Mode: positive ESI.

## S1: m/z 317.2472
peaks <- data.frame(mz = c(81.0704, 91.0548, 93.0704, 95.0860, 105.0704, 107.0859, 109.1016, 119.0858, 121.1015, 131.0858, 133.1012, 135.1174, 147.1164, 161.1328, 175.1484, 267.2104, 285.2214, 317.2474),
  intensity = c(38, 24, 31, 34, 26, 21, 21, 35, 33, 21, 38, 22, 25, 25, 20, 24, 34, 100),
  ann = c("C6H9+", "C7H7+", "C7H9+", "C7H11+", "C8H9+", "C8H11+", "C8H13+", "C9H11+", "C9H13+", "C10H11+", "C10H13+", "C10H15+", "C11H15+", "C12H17+", "C13H19+", "C20H27+", "C20H29O+", "C21H33O2+ precursor"))
Call: Ion formula C21H33O2+; adduct and structure open. Confidence 1.00. tR 11.3 min.

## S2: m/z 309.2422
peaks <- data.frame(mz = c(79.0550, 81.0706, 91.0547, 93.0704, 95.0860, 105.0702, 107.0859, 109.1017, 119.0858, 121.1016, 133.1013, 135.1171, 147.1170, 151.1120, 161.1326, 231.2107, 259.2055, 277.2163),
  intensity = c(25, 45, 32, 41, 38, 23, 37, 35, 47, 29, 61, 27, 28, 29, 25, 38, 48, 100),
  ann = c("C6H7+", "C6H9+", "C7H7+", "C7H9+", "C7H11+", "C8H9+", "C8H11+", "C8H13+", "C9H11+", "C9H13+", "C10H13+", "C10H15+", "C11H15+", "C10H15O+", "C12H17+", NA, "C18H27O+", "C18H29O2+"))
Call: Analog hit: FA 18:3;O | [M+H]+ | delta +14.0157 | +CH2. That gives C19H32O3 ([M+H]+). Treat the relationship as a lead only. tR 11.0 min.

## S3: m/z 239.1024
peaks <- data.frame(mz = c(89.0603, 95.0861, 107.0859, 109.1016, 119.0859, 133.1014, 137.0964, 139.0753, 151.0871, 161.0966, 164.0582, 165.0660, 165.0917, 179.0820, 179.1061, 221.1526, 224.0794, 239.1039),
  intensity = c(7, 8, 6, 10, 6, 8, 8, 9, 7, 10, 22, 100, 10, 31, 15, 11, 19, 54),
  ann = c("C4H9O2+", "C7H11+", "C8H11+", "C8H13+", "C9H11+", "C10H13+", "C9H13O+", "C8H11O2+", "C8H11N2O+", NA, "C8H8N2O2+•", "C8H9N2O2+", "C10H13O2+", "C9H11N2O2+", NA, NA, "C10H12N2O4+•", "C11H15N2O4+ precursor"))
Call: Tentative composition C11H15N2O4+. Confidence 0.79. tR 13.4 min.

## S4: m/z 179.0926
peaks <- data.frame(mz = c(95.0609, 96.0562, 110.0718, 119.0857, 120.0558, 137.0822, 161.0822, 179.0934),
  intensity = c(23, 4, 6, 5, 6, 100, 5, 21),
  ann = c("C5H7N2+", "C4H6N3+", "C5H8N3+", NA, "C6H6N3+", "C6H9N4+", "C8H9N4+", "C8H11N4O+ precursor"))
Call: Ion formula C8H11N4O+; adduct and structure open. Confidence 1.00. tR 11.4 min.

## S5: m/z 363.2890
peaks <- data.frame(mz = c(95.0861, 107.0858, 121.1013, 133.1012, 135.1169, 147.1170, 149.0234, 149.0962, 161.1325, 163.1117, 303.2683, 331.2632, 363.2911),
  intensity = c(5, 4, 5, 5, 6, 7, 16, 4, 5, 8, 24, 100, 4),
  ann = c("C7H11+", "C8H11+", "C9H13+", "C10H13+", "C10H15+", "C11H15+", NA, "C10H13O+", "C12H17+", "C11H15O+", "C21H35O+", "C22H35O2+", "C23H39O3+ precursor"))
Call: Ion formula C23H39O3+; adduct and structure open. Confidence 1.00. tR 11.4 min.

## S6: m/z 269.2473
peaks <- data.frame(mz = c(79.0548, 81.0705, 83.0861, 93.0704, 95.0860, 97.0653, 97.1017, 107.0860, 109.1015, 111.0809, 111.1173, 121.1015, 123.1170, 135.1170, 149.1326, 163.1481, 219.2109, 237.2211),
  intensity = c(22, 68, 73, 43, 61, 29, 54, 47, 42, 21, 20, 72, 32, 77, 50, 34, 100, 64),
  ann = c("C6H7+", "C6H9+", "C6H11+", "C7H9+", "C7H11+", "C6H9O+", "C7H13+", "C8H11+", "C8H13+", "C7H11O+", "C8H15+", "C9H13+", "C9H15+", "C10H15+", NA, NA, "C16H27+", "C16H29O+"))
Call: Ion formula C17H33O2+; adduct and structure open. Confidence 1.00. tR 11.5 min.
Candidates for C17H34O3 [M+H-H2O]+, with the chance of each: methyl 7-hydroxyhexadecanoate, CCCCCCCCCC(O)CCCCCC(=O)OC, p=7% | methyl 10-hydroxyhexadecanoate, CCCCCCC(O)CCCCCCCCC(=O)OC, p=7% | methyl 8-hydroxyhexadecanoate, CCCCCCCCC(O)CCCCCCC(=O)OC, p=6% | methyl 6-hydroxyhexadecanoate, CCCCCCCCCCC(O)CCCCC(=O)OC, p=5% | methyl 9-hydroxyhexadecanoate, CCCCCCCC(O)CCCCCCCC(=O)OC, p=3% | none of these, p=72%

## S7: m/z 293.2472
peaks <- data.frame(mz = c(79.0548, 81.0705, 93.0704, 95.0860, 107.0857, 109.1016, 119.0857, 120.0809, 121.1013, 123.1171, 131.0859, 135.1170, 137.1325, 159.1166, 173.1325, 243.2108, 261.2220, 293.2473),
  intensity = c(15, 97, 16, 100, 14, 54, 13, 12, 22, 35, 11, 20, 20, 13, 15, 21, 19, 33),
  ann = c("C6H7+", "C6H9+", "C7H9+", "C7H11+", "C8H11+", "C8H13+", "C9H11+", NA, "C9H13+", "C9H15+", "C10H11+", "C10H15+", "C10H17+", "C12H15+", NA, "C18H27+", "C18H29O+", "C19H33O2+ precursor"))
Call: C19H32O2, seen as [M+H]+: FA 18:3 methyl ester. Compound class: fatty acid ester. tR 11.3 min.

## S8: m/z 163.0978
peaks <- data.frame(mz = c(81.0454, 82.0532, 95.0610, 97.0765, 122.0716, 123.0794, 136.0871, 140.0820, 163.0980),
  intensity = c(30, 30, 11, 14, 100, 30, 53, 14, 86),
  ann = c("C4H5N2+", NA, "C5H7N2+", "C5H9N2+", "C6H8N3+", "C6H9N3+•", "C7H10N3+", NA, "C8H11N4+ precursor"))
Call: Ion formula C8H11N4+; adduct and structure open. Confidence 1.00. tR 12.1 min.

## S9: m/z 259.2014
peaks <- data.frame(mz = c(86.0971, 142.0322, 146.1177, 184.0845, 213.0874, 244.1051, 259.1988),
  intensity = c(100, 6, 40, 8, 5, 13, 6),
  ann = c("C5H12N+", NA, "C7H16NO2+", NA, NA, NA, NA))
Call: Ion C13H27N2O3+, likely [M+H]+ of C13H26N2O3; structure open. Likely class: Carboxylic acids and derivatives. Confidence 0.98. tR 14.2 min.
Candidates for C13H26N2O3 [M+H]+, with the chance of each: Leu-leu-ome, COC(=O)C(CC(C)C)NC(=O)C(N)CC(C)C, p=23% | none of these, p=77%

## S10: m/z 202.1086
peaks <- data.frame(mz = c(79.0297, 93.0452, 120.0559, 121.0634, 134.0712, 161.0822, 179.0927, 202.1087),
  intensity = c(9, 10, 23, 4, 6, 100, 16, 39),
  ann = c("C4H3N2+", "C5H5N2+", "C6H6N3+", NA, "C7H8N3+", "C8H9N4+", NA, "C10H12N5+ precursor"))
Call: Ion formula C10H12N5+; adduct and structure open. Confidence 0.99. tR 12.6 min.

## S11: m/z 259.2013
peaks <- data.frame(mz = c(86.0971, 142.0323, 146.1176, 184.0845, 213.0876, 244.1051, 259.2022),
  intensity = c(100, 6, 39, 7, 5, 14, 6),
  ann = c("C5H12N+", NA, "C7H16NO2+", NA, NA, NA, "C13H27N2O3+ precursor"))
Call: Ion C13H27N2O3+, likely [M+H]+ of C13H26N2O3; structure open. Likely class: Carboxylic acids and derivatives. Confidence 0.99. tR 13.6 min.
Candidates for C13H26N2O3 [M+H]+, with the chance of each: Leu-leu-ome, COC(=O)C(CC(C)C)NC(=O)C(N)CC(C)C, p=23% | none of these, p=77%

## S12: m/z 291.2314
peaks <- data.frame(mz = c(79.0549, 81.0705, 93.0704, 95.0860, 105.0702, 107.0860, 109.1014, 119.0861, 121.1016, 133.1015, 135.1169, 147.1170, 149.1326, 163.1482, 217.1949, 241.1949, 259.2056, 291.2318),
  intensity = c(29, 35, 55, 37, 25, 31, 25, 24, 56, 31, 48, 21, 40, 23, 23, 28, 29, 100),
  ann = c("C6H7+", "C6H9+", "C7H9+", "C7H11+", "C8H9+", "C8H11+", "C8H13+", "C9H11+", "C9H13+", "C10H13+", "C10H15+", "C11H15+", "C11H17+", "C12H19+", "C16H25+", "C18H25+", "C18H27O+", "C19H31O2+ precursor"))
Call: Level 4: C19H30O2 | [M+H]+. tR 11.2 min.

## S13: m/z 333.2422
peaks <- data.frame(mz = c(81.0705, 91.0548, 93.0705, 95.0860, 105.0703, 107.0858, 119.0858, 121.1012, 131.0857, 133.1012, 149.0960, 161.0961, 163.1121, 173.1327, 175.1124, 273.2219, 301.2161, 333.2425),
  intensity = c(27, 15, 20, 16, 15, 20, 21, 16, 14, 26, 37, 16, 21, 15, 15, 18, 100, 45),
  ann = c("C6H9+", "C7H7+", "C7H9+", "C7H11+", "C8H9+", "C8H11+", "C9H11+", "C9H13+", "C10H11+", "C10H13+", "C10H13O+", "C11H13O+", "C11H15O+", "C13H17+", "C12H15O+", "C19H29O+", "C20H29O2+", "C21H33O3+ precursor"))
Call: Ion formula C21H33O3+; adduct and structure open. Confidence 0.99. tR 11.1 min.

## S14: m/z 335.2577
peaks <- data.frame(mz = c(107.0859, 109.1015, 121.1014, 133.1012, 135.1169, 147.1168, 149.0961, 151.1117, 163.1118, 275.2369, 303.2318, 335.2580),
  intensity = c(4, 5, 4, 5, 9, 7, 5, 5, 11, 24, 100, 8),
  ann = c("C8H11+", "C8H13+", "C9H13+", "C10H13+", "C10H15+", "C11H15+", NA, "C10H15O+", NA, "C19H31O+", "C20H31O2+", "C21H35O3+ precursor"))
Call: Level 3: related to the [M+H]+ ion of a known compound, C=C1CCC2C(C)(C)CCCC2(C)C1CCC(=CC(=O)OC)COC(C)=O, with -C2H2O (-42.0106 Da). Ion C21H35O3+, neutral C21H34O3. Treat the relationship as a lead only. tR 11.1 min.

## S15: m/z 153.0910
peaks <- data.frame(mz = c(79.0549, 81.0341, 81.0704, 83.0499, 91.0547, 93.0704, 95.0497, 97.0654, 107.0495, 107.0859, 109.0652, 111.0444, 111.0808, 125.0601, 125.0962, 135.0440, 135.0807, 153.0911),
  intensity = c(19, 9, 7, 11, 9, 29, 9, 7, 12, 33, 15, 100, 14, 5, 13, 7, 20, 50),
  ann = c("C6H7+", "C5H5O+", "C6H9+", "C5H7O+", "C7H7+", "C7H9+", "C6H7O+", "C6H9O+", "C7H7O+", "C8H11+", "C7H9O+", "C6H7O2+", "C7H11O+", "C7H9O2+", "C8H13O+", NA, "C9H11O+", "C9H13O2+ precursor"))
Call: Ion C9H13O2+, likely [M+H]+ of C9H12O2; structure open. Confidence 0.80. tR 14.9 min.
Candidates for C9H12O2 [M+H]+, with the chance of each: 2-Isopropyl-1,4-benzenediol, CC(C)c1cc(O)ccc1O, p=5% | 4-butylcyclopent-4-ene-1,3-dione, CCCCC1=CC(=O)CC1=O, p=5% | 3-butylidene-5-methylfuran-2-one, CCCC=C1C=C(C)OC1=O, p=5% | none of these, p=85%

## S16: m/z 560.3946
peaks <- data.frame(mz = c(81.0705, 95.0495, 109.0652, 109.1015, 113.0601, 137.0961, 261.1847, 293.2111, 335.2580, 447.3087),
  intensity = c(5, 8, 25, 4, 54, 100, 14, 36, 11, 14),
  ann = c("C6H9+", "C6H7O+", "C7H9O+", "C8H13+", "C6H9O2+", "C9H13O+", "C17H25O2+", "C18H29O3+", "C21H35O3+", NA))
Call: Tentative composition C33H54NO6+. Confidence 0.79. tR 11.4 min.

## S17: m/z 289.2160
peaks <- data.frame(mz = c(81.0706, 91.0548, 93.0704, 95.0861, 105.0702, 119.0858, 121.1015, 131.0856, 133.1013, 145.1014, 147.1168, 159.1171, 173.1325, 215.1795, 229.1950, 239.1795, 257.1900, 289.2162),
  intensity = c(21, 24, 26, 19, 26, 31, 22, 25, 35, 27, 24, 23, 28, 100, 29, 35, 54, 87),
  ann = c("C6H9+", "C7H7+", "C7H9+", "C7H11+", "C8H9+", "C9H11+", "C9H13+", "C10H11+", "C10H13+", "C11H13+", "C11H15+", "C12H15+", "C13H17+", "C16H23+", "C17H25+", "C18H23+", "C18H25O+", "C19H29O2+ precursor"))
Call: Ion formula C19H29O2+; adduct and structure open. Confidence 1.00. tR 11.0 min.

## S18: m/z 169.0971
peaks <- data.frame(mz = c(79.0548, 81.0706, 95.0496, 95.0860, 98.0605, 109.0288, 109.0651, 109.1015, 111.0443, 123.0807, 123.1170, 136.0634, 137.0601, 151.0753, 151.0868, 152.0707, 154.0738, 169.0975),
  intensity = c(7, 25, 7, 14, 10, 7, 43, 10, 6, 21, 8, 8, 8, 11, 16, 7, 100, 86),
  ann = c("C6H7+", "C6H9+", "C6H7O+", "C7H11+", "C5H8NO+", "C6H5O2+", "C7H9O+", NA, "C6H7O2+", NA, NA, NA, NA, NA, "C8H11N2O+", "C8H10NO2+", "C7H10N2O2+•", "C8H13N2O2+ precursor"))
Call: Ion C8H13N2O2+, likely [M+H]+ of C8H12N2O2; structure open. Confidence 0.92. tR 14.3 min.

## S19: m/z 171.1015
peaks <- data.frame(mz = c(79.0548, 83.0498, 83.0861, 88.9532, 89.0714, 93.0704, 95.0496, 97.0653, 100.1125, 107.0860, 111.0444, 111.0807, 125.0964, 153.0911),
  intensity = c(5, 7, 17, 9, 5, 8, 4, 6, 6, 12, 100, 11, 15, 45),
  ann = c("C6H7+", "C5H7O+", "C6H11+", NA, NA, "C7H9+", "C6H7O+", "C6H9O+", NA, "C8H11+", "C6H7O2+", "C7H11O+", "C8H13O+", "C9H13O2+"))
Call: Ion formula C9H15O3+; adduct and structure open. Confidence 1.00. tR 14.2 min.

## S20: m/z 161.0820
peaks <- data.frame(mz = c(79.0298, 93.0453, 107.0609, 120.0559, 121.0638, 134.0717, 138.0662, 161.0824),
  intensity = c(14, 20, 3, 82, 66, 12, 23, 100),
  ann = c("C4H3N2+", "C5H5N2+", "C6H7N2+", "C6H6N3+", "C6H7N3+•", "C7H8N3+", NA, "C8H9N4+ precursor"))
Call: Ion formula C8H9N4+; adduct and structure open. Confidence 1.00. tR 11.6 min.

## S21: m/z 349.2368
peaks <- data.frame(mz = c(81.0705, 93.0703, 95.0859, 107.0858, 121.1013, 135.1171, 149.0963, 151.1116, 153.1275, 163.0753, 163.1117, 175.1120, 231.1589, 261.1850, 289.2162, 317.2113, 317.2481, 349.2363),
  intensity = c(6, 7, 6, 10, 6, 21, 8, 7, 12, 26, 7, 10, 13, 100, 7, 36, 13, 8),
  ann = c("C6H9+", "C7H9+", "C7H11+", "C8H11+", "C9H13+", "C10H15+", "C10H13O+", "C10H15O+", "C10H17O+", "C10H11O2+", "C11H15O+", "C12H15O+", "C12H23O4+", "C17H25O2+", "C19H29O2+", "C20H29O3+", NA, "C21H33O4+ precursor"))
Call: Ion C21H33O4+, likely [M+H]+ of C21H32O4; structure open. Confidence 0.88. tR 11.1 min.

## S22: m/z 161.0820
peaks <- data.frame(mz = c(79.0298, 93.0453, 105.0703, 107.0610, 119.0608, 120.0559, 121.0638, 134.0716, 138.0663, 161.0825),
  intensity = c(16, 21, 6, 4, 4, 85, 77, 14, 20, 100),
  ann = c("C4H3N2+", "C5H5N2+", NA, "C6H7N2+", "C7H7N2+", "C6H6N3+", "C6H7N3+•", "C7H8N3+", NA, "C8H9N4+ precursor"))
Call: Ion formula C8H9N4+; adduct and structure open. Confidence 1.00. tR 11.3 min.

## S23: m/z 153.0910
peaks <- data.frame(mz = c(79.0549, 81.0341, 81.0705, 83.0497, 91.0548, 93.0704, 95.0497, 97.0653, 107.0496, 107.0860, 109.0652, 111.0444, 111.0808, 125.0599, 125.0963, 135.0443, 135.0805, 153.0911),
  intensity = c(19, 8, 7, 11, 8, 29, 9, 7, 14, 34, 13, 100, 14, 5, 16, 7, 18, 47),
  ann = c("C6H7+", "C5H5O+", "C6H9+", "C5H7O+", "C7H7+", "C7H9+", "C6H7O+", "C6H9O+", "C7H7O+", "C8H11+", "C7H9O+", "C6H7O2+", "C7H11O+", "C7H9O2+", "C8H13O+", NA, "C9H11O+", "C9H13O2+ precursor"))
Call: Ion C9H13O2+, likely [M+H]+ of C9H12O2; structure open. Confidence 0.81. tR 13.9 min.
Candidates for C9H12O2 [M+H]+, with the chance of each: 2-Isopropyl-1,4-benzenediol, CC(C)c1cc(O)ccc1O, p=5% | 4-butylcyclopent-4-ene-1,3-dione, CCCCC1=CC(=O)CC1=O, p=5% | 3-butylidene-5-methylfuran-2-one, CCCC=C1C=C(C)OC1=O, p=5% | none of these, p=85%

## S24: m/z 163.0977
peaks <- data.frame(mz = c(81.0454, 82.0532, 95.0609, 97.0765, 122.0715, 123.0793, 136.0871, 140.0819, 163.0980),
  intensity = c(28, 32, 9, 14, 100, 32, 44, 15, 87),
  ann = c("C4H5N2+", NA, "C5H7N2+", "C5H9N2+", "C6H8N3+", "C6H9N3+•", "C7H10N3+", NA, "C8H11N4+ precursor"))
Call: Ion formula C8H11N4+; adduct and structure open. Confidence 1.00. tR 11.3 min.

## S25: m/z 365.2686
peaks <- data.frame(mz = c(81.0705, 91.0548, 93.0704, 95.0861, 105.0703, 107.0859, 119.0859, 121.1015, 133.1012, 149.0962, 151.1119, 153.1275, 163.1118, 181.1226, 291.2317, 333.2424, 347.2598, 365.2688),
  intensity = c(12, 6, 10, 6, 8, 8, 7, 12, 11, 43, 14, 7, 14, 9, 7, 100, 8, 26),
  ann = c("C6H9+", "C7H7+", "C7H9+", "C7H11+", "C8H9+", "C8H11+", "C9H11+", "C9H13+", "C10H13+", "C10H13O+", "C10H15O+", "C10H17O+", "C11H15O+", "C11H17O2+", "C19H31O2+", "C21H33O3+", NA, "C22H37O4+ precursor"))
Call: Ion formula C22H37O4+; adduct and structure open. Confidence 1.00. tR 11.0 min.

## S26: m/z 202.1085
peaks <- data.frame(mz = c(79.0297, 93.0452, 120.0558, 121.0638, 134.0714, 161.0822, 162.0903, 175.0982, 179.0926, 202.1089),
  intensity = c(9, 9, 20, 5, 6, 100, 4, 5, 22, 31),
  ann = c("C4H3N2+", "C5H5N2+", "C6H6N3+", NA, "C7H8N3+", "C8H9N4+", NA, "C9H11N4+", NA, "C10H12N5+ precursor"))
Call: Ion formula C10H12N5+; adduct and structure open. Confidence 1.00. tR 11.4 min.

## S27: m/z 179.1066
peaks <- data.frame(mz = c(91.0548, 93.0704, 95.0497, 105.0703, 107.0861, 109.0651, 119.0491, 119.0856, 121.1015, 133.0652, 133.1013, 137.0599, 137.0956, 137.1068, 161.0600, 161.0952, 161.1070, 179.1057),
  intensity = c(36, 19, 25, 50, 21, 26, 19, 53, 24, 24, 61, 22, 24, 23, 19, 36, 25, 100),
  ann = c("C7H7+", "C7H9+", "C6H7O+", "C8H9+", "C8H11+", "C7H9O+", "C8H7O+", "C9H11+", "C9H13+", "C9H9O+", "C10H13+", "C8H9O2+", "C9H13O+", NA, NA, NA, NA, "C11H15O2+ precursor"))
Call: Ion formula C11H15O2+; adduct and structure open. Confidence 1.00. tR 14.4 min.

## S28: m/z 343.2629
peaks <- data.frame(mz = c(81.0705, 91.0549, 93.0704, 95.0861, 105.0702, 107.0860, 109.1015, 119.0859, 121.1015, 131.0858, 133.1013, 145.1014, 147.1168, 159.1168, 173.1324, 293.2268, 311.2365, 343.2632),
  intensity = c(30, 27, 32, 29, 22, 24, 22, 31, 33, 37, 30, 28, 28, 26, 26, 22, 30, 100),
  ann = c("C6H9+", "C7H7+", "C7H9+", "C7H11+", "C8H9+", "C8H11+", "C8H13+", "C9H11+", "C9H13+", "C10H11+", "C10H13+", "C11H13+", "C11H15+", "C12H15+", "C13H17+", "C22H29+", "C22H31O+", "C23H35O2+ precursor"))
Call: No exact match. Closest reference: FA 22:6 ([M+H]+ 329.2475), shifted by +14.0157 (+CH2). So [M+H]+ of C23H34O2. Most simply one more CH2 (methylated form or homolog), position undetermined. The link is tentative. tR 11.3 min.

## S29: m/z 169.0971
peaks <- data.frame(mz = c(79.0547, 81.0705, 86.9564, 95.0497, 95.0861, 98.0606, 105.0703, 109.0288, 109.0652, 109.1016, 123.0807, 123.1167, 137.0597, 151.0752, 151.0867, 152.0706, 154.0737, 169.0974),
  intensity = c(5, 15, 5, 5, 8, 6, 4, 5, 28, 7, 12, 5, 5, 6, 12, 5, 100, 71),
  ann = c("C6H7+", "C6H9+", NA, "C6H7O+", "C7H11+", "C5H8NO+", NA, "C6H5O2+", "C7H9O+", NA, NA, NA, NA, NA, "C8H11N2O+", "C8H10NO2+", "C7H10N2O2+•", "C8H13N2O2+ precursor"))
Call: Ion C8H13N2O2+, likely [M+H]+ of C8H12N2O2; structure open. Confidence 0.92. tR 13.6 min.

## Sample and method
Source given for the study: environmental samples
Mass spectrometer: Q Exactive
Extract: PPL solid-phase extraction
Method: positive mode
Material: seawater dissolved organic matter
Project: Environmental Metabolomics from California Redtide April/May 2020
